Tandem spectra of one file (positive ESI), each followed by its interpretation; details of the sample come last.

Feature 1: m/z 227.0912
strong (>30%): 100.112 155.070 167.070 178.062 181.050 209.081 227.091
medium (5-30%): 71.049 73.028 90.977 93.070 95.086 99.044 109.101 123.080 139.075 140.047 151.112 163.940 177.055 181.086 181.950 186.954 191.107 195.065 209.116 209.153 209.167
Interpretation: The ion is C11H15O5+. Possibly formed in the source. Retention time: 2.4 min.
Peaks:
  71.049 = C4H7O+ (C7H8O4 lost)
  73.028 = C3H5O2+ (C8H10O3 lost)
  93.070 = C7H9+ (C4H6O5 lost)
  95.086 = C7H11+ (C4H4O5 lost)
  99.044 = C5H7O2+ (C6H8O3 lost)
  109.101 = C8H13+ (C3H2O5 lost)
  123.080 = C8H11O+ (C3H4O4 lost)
  139.075 = C8H11O2+ (C3H4O3 lost)
  140.047 = C7H8O3+•
  155.070 = C8H11O3+ (C3H4O2 lost)
  167.070 = C9H11O3+ (C2H4O2 lost)
  177.055 = C10H9O3+ (CH6O2 lost)
  178.062 = C10H10O3+•
  181.050 = C9H9O4+ (C2H6O lost)
  181.086 = C10H13O3+ (CH2O2 lost)
  195.065 = C10H11O4+ (CH4O lost)
  209.081 = C11H13O4+ (H2O lost)
  227.091 = C11H15O5+ (precursor)

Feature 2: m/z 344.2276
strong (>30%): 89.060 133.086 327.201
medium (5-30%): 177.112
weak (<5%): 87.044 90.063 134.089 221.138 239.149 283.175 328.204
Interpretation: C14H30O8, seen as [M+NH4]+; assigned to heptaethylene glycol, OCCOCCOCCOCCOCCOCCOCCO. Likely class: Organooxygen compounds. Retention time: 2.4 min.
Peaks:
  89.060 = C4H9O2+ from *CCOCCO
  133.086 = C6H13O3+ from *CCOCCOCCO
  177.112 = C8H17O4+ from *CCOCCOCCOCCO
  327.201 = C14H31O8+ (NH3 lost)
Candidates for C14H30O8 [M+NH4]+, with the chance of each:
  heptaethylene glycol, OCCOCCOCCOCCOCCOCCOCCO (0.96)
  not listed (0.04)

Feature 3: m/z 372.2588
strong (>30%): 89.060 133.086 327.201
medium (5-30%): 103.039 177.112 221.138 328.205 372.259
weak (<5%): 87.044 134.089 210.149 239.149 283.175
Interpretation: C16H38NO8+; most likely C16H34O8 as [M+NH4]+. No structure assigned. Retention time: 2.4 min.
Peaks:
  89.060 = C4H9O2+
  103.039 = C4H7O3+
  133.086 = C6H13O3+
  177.112 = C8H17O4+ (C8H21NO4 lost)
  239.149 = C10H23O6+ (C6H15NO2 lost)
  283.175 = C12H27O7+ (C4H11NO lost)
  327.201 = C14H31O8+ (C2H7N lost)
  372.259 = C16H38NO8+ (precursor)
Candidates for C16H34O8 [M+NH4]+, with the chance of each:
  CCOCCOCCOCCOCCOCCOCCOCCO (0.20)
  not listed (0.80)

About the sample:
Source given for the study: built environment
MS platform: Q Exactive
Method: C18 positive ESI Q Exactive Plus
Material: linoleum surface swab
Extract: 50% ethanol
Surface location: floor_Office
Setting: research building
Dataset: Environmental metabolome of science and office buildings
Tags: built environment
Accession: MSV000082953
